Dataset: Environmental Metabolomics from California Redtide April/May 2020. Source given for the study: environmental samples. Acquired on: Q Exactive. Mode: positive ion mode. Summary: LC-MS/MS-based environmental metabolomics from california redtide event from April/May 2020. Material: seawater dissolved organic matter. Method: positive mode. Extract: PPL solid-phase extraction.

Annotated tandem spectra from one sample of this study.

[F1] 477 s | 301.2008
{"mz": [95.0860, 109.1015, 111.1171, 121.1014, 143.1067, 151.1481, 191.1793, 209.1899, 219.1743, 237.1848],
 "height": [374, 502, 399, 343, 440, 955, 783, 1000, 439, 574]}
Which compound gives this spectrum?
Ion C16H29O5+, likely [M+H]+ of C16H28O5; structure open.
Peak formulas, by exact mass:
237.1848 C15H25O2+
219.1743 C15H23O+
209.1899 C14H25O+
191.1793 C14H23+
151.1481 C11H19+
143.1067 C8H15O2+
111.1171 C8H15+
109.1015 C8H13+
95.0860 C7H11+

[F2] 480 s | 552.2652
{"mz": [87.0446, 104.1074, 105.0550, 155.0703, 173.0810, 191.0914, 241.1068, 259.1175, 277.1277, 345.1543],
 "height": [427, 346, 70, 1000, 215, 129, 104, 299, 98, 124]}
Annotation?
Ion formula C24H42NO13+; adduct and structure open.
Peak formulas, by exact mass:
345.1543 C16H25O8+
259.1175 C12H19O6+
241.1068 C12H17O5+
191.0914 C8H15O5+
173.0810 C8H13O4+
155.0703 C8H11O3+
105.0550 C4H9O3+
87.0446 C4H7O2+

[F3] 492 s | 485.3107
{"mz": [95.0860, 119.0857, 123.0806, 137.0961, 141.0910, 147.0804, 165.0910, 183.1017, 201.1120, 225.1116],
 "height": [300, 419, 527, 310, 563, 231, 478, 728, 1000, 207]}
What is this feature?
Ion C26H45O8+, likely [M+H]+ of C26H44O8; structure open.
Peak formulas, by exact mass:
201.1120 C10H17O4+
183.1017 C10H15O3+
165.0910 C10H13O2+
147.0804 C10H11O+
141.0910 C8H13O2+
119.0857 C9H11+
95.0860 C7H11+

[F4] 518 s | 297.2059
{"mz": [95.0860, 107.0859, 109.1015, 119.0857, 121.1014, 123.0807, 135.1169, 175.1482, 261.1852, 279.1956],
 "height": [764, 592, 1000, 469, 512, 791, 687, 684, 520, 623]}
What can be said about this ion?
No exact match. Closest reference: Dihydroartemisinin, CC1CCC2C(C)C(O)OC3OC4(C)CCC1C32OO4 ([M+H-H2O]+ 267.1591), shifted by +30.0470 (+C2H6). Ion formula C17H29O4+. The scaffold is a hypothesis.
Peak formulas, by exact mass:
279.1956 C17H27O3+
261.1852 C17H25O2+
175.1482 C13H19+
135.1169 C10H15+
119.0857 C9H11+
109.1015 C8H13+
107.0859 C8H11+
95.0860 C7H11+

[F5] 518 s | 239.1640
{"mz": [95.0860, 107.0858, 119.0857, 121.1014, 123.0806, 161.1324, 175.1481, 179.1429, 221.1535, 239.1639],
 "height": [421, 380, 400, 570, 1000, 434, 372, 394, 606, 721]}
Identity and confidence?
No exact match. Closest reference: 5-hydroxyculmorin, CC1(C)C(O)CCC2(C)C3C(O)CC2(C)C(O)C31 ([M+H-H2O]+ 237.1849), shifted by +1.9793 (+O -CH2). Ion formula C14H23O3+. The scaffold is a hypothesis.
Peak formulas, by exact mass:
239.1639 precursor
221.1535 C14H21O2+
179.1429 C12H19O+
175.1481 C13H19+
161.1324 C12H17+
119.0857 C9H11+
107.0858 C8H11+
95.0860 C7H11+

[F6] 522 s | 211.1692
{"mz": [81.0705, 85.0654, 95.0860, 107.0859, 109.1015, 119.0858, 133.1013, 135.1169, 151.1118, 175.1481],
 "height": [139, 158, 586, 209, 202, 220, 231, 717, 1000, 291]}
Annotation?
Ion C13H23O2+, likely [M+H]+ of C13H22O2; structure open.
Peak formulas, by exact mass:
175.1481 C13H19+
151.1118 C10H15O+
135.1169 C10H15+
109.1015 C8H13+
107.0859 C8H11+
95.0860 C7H11+
85.0654 C5H9O+
81.0705 C6H9+

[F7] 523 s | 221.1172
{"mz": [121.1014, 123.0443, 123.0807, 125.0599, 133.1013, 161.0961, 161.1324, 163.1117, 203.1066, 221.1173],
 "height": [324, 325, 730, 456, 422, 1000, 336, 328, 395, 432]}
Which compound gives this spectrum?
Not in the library, but it fragments like Eremofortin B (C=C(C)C1CC2(C)C(=CC1=O)C1OC1C(O)C2C) offset by -28.0313 = -C2H4. That gives C13H16O3 ([M+H]+). Treat the relationship as a lead only.
Peak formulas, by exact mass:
221.1173 precursor
163.1117 C11H15O+
161.0961 C11H13O+
123.0443 C7H7O2+

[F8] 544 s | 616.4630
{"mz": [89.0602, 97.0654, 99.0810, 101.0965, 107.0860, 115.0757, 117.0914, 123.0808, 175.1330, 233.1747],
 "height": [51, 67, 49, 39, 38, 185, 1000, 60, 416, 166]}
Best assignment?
PPG (10), CC(O)COC(C)COC(C)COC(C)COC(C)COC(C)COC(C)COC(C)COC(C)COC(C)CO or a close isomer (C30H62O11, [M+NH4]+). Class: Organooxygen compounds.
Structure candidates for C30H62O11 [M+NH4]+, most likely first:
0.46 PPG (10), CC(O)COC(C)COC(C)COC(C)COC(C)COC(C)COC(C)COC(C)COC(C)COC(C)CO
0.10 CC(O)COC(C)COC(C)COC(C)COC(C)COCC(C)OCC(C)OCC(C)OCC(C)OCC(C)O
0.44 not listed
Peak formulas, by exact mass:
233.1747 C12H25O4+
175.1330 C9H19O3+
117.0914 C6H13O2+
115.0757 C6H11O2+
99.0810 C6H11O+
97.0654 C6H9O+
89.0602 C4H9O2+

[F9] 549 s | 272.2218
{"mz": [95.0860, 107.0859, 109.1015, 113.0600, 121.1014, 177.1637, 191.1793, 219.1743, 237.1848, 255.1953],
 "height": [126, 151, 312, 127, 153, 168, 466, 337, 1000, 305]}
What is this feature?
Ion C15H30NO3+, likely [M+NH4]+ of C15H26O3; structure open.
Peak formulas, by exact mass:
255.1953 C15H27O3+
237.1848 C15H25O2+
219.1743 C15H23O+
191.1793 C14H23+
177.1637 C13H21+
113.0600 C6H9O2+
109.1015 C8H13+
107.0859 C8H11+
95.0860 C7H11+

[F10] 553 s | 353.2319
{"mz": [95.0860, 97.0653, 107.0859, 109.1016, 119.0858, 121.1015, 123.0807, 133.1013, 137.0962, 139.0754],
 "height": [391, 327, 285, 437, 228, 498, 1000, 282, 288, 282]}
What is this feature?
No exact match. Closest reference: FA 18:2;O3 ([M+H-H2O]+ 311.2217), shifted by +42.0106 (+C2H2O). That gives C20H33O5+. The scaffold is a hypothesis.
Peak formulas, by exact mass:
139.0754 C8H11O2+
119.0858 C9H11+
109.1016 C8H13+
107.0859 C8H11+
97.0653 C6H9O+
95.0860 C7H11+

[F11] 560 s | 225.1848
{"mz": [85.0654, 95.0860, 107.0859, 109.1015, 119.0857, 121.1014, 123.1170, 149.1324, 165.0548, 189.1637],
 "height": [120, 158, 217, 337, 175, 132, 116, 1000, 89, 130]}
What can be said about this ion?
Ion C14H25O2+, likely [M+H]+ of C14H24O2; structure open.
Peak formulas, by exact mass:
189.1637 C14H21+
149.1324 C11H17+
123.1170 C9H15+
119.0857 C9H11+
109.1015 C8H13+
107.0859 C8H11+
95.0860 C7H11+
85.0654 C5H9O+

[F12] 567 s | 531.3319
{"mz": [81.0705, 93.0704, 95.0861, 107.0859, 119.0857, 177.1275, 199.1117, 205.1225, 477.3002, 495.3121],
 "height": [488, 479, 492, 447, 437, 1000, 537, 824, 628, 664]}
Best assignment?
Ion formula C31H47O7+; adduct and structure open.
Peak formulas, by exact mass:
495.3121 C31H43O5+
477.3002 C31H41O4+
205.1225 C13H17O2+
199.1117 C14H15O+
177.1275 C12H17O+
119.0857 C9H11+
107.0859 C8H11+
95.0861 C7H11+
93.0704 C7H9+
81.0705 C6H9+

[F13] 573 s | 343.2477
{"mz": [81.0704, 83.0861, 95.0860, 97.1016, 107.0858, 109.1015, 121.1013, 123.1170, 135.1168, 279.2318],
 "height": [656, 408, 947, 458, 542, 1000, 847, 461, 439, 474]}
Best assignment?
Level 3: related to FA 18:2;O, with +CH2O2 (+46.0055 Da). So [M+H]+ of C19H34O5. The scaffold is a hypothesis.
Peak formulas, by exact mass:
279.2318 C18H31O2+
135.1168 C10H15+
123.1170 C9H15+
109.1015 C8H13+
107.0858 C8H11+
97.1016 C7H13+
95.0860 C7H11+
83.0861 C6H11+
81.0704 C6H9+

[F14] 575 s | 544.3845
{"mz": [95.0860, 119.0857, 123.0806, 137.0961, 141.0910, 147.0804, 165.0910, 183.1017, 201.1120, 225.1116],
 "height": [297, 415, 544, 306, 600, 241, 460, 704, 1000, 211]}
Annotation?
Ion C29H54NO8+, likely [M+NH4]+ of C29H50O8; structure open.
Peak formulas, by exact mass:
201.1120 C10H17O4+
183.1017 C10H15O3+
165.0910 C10H13O2+
147.0804 C10H11O+
141.0910 C8H13O2+
119.0857 C9H11+
95.0860 C7H11+

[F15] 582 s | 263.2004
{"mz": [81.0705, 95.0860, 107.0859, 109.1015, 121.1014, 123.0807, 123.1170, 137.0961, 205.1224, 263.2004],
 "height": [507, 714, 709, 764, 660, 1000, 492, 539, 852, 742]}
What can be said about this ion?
Ion formula C17H27O2+; adduct and structure open. Possibly formed in the source.
Peak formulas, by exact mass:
263.2004 precursor
205.1224 C13H17O2+
123.1170 C9H15+
109.1015 C8H13+
107.0859 C8H11+
95.0860 C7H11+
81.0705 C6H9+

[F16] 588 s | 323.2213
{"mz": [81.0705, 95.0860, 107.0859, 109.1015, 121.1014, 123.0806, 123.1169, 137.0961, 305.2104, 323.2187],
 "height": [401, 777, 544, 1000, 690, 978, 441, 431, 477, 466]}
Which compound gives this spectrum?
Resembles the [M+H-2H2O]+ spectrum of FA 18:2;O3 (m/z 293.2111); the precursor differs by +CH2O. That gives C19H31O4+. Treat the relationship as a lead only.
Peak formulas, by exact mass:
323.2187 precursor
123.1169 C9H15+
109.1015 C8H13+
107.0859 C8H11+
95.0860 C7H11+
81.0705 C6H9+

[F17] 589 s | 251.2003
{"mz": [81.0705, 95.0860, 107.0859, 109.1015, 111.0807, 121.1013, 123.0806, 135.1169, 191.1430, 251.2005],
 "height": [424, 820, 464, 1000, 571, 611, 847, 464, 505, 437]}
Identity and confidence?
Ion formula C16H27O2+; adduct and structure open.
Peak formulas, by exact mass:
251.2005 precursor
191.1430 C13H19O+
135.1169 C10H15+
111.0807 C7H11O+
109.1015 C8H13+
107.0859 C8H11+
95.0860 C7H11+
81.0705 C6H9+

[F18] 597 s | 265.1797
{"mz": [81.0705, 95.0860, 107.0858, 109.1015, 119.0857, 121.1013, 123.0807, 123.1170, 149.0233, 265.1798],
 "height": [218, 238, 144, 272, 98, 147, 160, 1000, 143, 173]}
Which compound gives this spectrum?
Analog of b-Caryophyllene oxide (C=C1CCC2OC2(C)CCC2C1CC2(C)C); mass difference +43.9898, +CO2. So [M+H]+ of C16H24O3. The link is tentative.
Peak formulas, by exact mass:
265.1798 precursor
123.1170 C9H15+
119.0857 C9H11+
109.1015 C8H13+
107.0858 C8H11+
95.0860 C7H11+
81.0705 C6H9+

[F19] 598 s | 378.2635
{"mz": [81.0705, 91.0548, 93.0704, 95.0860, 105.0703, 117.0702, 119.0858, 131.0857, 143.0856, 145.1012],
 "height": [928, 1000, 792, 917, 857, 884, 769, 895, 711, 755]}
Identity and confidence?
Ion formula C22H36NO4+; adduct and structure open.
Peak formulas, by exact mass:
145.1012 C11H13+
143.0856 C11H11+
131.0857 C10H11+
119.0858 C9H11+
117.0702 C9H9+
105.0703 C8H9+
95.0860 C7H11+
93.0704 C7H9+
91.0548 C7H7+
81.0705 C6H9+

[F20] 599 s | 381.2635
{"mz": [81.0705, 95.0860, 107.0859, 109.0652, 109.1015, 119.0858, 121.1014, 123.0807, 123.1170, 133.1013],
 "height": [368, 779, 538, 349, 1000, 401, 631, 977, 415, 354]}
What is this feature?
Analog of Muronic acid (C=C1C(=O)OC(CCCCCCCCCCCCCC(C)=O)C1C(=O)O); mass difference +14.0157, +CH2. Formula C22H36O5, [M+H]+. The scaffold is a hypothesis.
Peak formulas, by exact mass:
123.1170 C9H15+
119.0858 C9H11+
109.1015 C8H13+
109.0652 C7H9O+
107.0859 C8H11+
95.0860 C7H11+
81.0705 C6H9+

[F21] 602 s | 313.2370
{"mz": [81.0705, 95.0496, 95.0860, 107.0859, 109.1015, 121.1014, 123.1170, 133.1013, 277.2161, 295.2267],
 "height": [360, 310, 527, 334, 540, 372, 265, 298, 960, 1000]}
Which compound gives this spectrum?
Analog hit: FA 18:2;O3 | [M+H-H2O]+ | delta +2.0157 | +H2. Ion formula C18H33O4+. Suggests two more hydrogens (a reduced form). The scaffold is a hypothesis.
Peak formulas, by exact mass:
295.2267 C18H31O3+
277.2161 C18H29O2+
123.1170 C9H15+
109.1015 C8H13+
107.0859 C8H11+
95.0860 C7H11+
95.0496 C6H7O+
81.0705 C6H9+

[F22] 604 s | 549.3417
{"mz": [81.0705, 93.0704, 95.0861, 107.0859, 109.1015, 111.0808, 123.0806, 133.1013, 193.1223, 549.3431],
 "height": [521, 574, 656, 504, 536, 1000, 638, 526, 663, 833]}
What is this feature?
Ion formula C31H49O8+; adduct and structure open.
Peak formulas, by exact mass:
549.3431 precursor
193.1223 C12H17O2+
111.0808 C7H11O+
109.1015 C8H13+
107.0859 C8H11+
95.0861 C7H11+
93.0704 C7H9+
81.0705 C6H9+

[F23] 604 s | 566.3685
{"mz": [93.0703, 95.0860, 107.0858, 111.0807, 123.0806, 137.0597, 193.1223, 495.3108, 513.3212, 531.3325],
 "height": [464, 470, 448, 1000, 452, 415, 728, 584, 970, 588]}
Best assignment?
Ion C31H52NO8+, likely [M+NH4]+ of C31H48O8; structure open.
Peak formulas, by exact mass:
531.3325 C31H47O7+
513.3212 C31H45O6+
495.3108 C31H43O5+
193.1223 C12H17O2+
137.0597 C8H9O2+
111.0807 C7H11O+
107.0858 C8H11+
95.0860 C7H11+
93.0703 C7H9+

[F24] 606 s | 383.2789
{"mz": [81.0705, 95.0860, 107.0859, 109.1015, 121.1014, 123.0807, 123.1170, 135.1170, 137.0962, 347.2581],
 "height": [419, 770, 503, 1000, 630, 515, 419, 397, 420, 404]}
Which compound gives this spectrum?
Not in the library, but it fragments like Isomuronic acid (CC(=O)CCCCCCCCCCCCCC1OC(=O)C(C)=C1C(=O)O) offset by +16.0313 = +CH4. So [M+H]+ of C22H38O5. The scaffold is a hypothesis.
Peak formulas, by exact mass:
347.2581 C22H35O3+
135.1170 C10H15+
123.1170 C9H15+
109.1015 C8H13+
107.0859 C8H11+
95.0860 C7H11+
81.0705 C6H9+

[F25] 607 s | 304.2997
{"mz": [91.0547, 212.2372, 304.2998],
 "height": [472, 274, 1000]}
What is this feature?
Ion formula C21H38N+; adduct and structure open. Class: Benzene and substituted derivatives.
Peak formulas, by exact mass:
304.2998 precursor
212.2372 C14H30N+
91.0547 C7H7+

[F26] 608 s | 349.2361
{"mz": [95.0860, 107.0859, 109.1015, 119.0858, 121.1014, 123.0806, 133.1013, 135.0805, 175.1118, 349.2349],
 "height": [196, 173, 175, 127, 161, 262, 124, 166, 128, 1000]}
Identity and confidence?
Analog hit: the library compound | CC1=C(CCC(C)CC(=O)O)C2(C)CCCC(C)(C)C2C(=O)C1 | [M+H]+ | delta +27.9949 | +CO. Formula C21H32O4, [M+H]+. Treat the relationship as a lead only.
Peak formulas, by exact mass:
349.2349 precursor
175.1118 C12H15O+
135.0805 C9H11O+
119.0858 C9H11+
109.1015 C8H13+
107.0859 C8H11+
95.0860 C7H11+

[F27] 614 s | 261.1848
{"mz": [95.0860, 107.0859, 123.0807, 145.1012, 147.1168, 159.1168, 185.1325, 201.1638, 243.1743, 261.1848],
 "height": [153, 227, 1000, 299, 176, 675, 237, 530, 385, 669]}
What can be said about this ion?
Ion formula C17H25O2+; adduct and structure open.
Peak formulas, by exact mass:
261.1848 precursor
243.1743 C17H23O+
201.1638 C15H21+
185.1325 C14H17+
159.1168 C12H15+
147.1168 C11H15+
145.1012 C11H13+
107.0859 C8H11+
95.0860 C7H11+

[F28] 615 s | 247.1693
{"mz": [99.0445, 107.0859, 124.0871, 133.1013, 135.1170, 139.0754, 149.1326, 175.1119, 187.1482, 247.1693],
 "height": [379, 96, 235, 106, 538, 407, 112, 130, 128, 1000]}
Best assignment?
Ion formula C16H23O2+; adduct and structure open.
Peak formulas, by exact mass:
247.1693 precursor
187.1482 C14H19+
175.1119 C12H15O+
149.1326 C11H17+
139.0754 C8H11O2+
135.1170 C10H15+
107.0859 C8H11+
99.0445 C5H7O2+

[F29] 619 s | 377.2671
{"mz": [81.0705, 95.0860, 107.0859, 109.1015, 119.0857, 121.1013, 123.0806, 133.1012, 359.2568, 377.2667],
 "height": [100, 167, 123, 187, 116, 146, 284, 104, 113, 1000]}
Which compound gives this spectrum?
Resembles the [M+H]+ spectrum of 5-(1,2,4a,5-tetramethyl-7-oxo-3,4,8,8a-tetrahydro-2H-naphthalen-1-yl)-3-methylpentanoic acid (CC1=CC(=O)CC2C1(C)CCC(C)C2(C)CCC(C)CC(=O)O, m/z 321.2424); the precursor differs by +C3H4O. Likely C23H36O4, observed as [M+H]+. Treat the relationship as a lead only.
Peak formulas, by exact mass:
377.2667 precursor
119.0857 C9H11+
109.1015 C8H13+
107.0859 C8H11+
95.0860 C7H11+
81.0705 C6H9+

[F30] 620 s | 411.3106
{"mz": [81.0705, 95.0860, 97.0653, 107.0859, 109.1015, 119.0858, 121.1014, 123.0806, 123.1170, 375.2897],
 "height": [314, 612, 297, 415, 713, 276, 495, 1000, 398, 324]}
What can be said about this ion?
Ion C24H43O5+, likely [M+H]+ of C24H42O5; structure open.
Peak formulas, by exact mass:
375.2897 C24H39O3+
123.1170 C9H15+
119.0858 C9H11+
109.1015 C8H13+
107.0859 C8H11+
97.0653 C6H9O+
95.0860 C7H11+
81.0705 C6H9+

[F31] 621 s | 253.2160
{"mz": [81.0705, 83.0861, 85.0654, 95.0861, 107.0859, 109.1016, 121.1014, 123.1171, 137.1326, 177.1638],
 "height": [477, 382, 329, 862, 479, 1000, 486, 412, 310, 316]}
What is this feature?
Level 3: related to FA 20:2, with -C4H8 (-56.0626 Da). So [M+H]+ of C16H28O2. Likely change: C4H8 fewer (shorter chain). The formula is firmer than the structure.
Peak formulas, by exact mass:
177.1638 C13H21+
137.1326 C10H17+
123.1171 C9H15+
109.1016 C8H13+
107.0859 C8H11+
95.0861 C7H11+
85.0654 C5H9O+
83.0861 C6H11+
81.0705 C6H9+

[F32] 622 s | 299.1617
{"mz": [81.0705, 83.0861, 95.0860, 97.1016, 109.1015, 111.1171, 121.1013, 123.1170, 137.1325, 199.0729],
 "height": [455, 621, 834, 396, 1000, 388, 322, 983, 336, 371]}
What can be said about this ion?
Ion formula C12H28O6P+; adduct and structure open. Possibly formed in the source.
Peak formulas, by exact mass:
199.0729 C6H16O5P+
137.1325 C10H17+
123.1170 C9H15+
111.1171 C8H15+
109.1015 C8H13+
97.1016 C7H13+
95.0860 C7H11+
83.0861 C6H11+
81.0705 C6H9+

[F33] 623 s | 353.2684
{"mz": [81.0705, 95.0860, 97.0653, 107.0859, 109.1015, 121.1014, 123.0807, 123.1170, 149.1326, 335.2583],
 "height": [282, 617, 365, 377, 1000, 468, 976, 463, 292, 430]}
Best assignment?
Level 3: related to FA 18:2;O, with +C3H4O (+56.0262 Da). Formula C21H36O4, [M+H]+. The link is tentative.
Peak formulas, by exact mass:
335.2583 C21H35O3+
149.1326 C11H17+
123.1170 C9H15+
109.1015 C8H13+
107.0859 C8H11+
97.0653 C6H9O+
95.0860 C7H11+
81.0705 C6H9+

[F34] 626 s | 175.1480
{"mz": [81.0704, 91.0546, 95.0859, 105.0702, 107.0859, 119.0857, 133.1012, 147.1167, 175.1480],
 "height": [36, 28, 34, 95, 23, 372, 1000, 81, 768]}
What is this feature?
Ion formula C13H19+; adduct and structure open.
Peak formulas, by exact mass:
175.1480 precursor
147.1167 C11H15+
119.0857 C9H11+
105.0702 C8H9+

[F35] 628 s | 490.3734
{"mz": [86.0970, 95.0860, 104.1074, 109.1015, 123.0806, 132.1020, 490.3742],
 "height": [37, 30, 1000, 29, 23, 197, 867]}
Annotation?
Ion formula C26H52NO7+; adduct and structure open.
Peak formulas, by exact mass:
490.3742 precursor
132.1020 C6H14NO2+
104.1074 C5H14NO+

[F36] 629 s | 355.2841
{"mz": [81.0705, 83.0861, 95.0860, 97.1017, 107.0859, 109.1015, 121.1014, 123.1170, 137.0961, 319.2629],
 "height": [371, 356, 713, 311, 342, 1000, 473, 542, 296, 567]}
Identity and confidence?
Ion formula C21H39O4+; adduct and structure open.
Peak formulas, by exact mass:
319.2629 C21H35O2+
123.1170 C9H15+
109.1015 C8H13+
107.0859 C8H11+
97.1017 C7H13+
95.0860 C7H11+
83.0861 C6H11+
81.0705 C6H9+

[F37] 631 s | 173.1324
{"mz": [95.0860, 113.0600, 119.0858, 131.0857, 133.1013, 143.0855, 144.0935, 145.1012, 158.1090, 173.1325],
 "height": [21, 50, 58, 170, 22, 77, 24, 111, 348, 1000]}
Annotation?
Ion formula C13H17+; adduct and structure open.
Peak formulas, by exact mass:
173.1325 precursor
158.1090 C12H14+•
145.1012 C11H13+
143.0855 C11H11+
131.0857 C10H11+
119.0858 C9H11+
95.0860 C7H11+

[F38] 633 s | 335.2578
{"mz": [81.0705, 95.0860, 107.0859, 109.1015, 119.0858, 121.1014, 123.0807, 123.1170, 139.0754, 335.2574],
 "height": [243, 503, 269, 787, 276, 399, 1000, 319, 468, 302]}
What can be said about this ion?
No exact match. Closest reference: FA 18:3 methyl ester ([M+H]+ 293.2475), shifted by +42.0106 (+C2H2O). Ion C21H35O3+, neutral C21H34O3. The link is tentative.
Peak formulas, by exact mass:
335.2574 precursor
139.0754 C8H11O2+
123.1170 C9H15+
119.0858 C9H11+
109.1015 C8H13+
107.0859 C8H11+
95.0860 C7H11+
81.0705 C6H9+
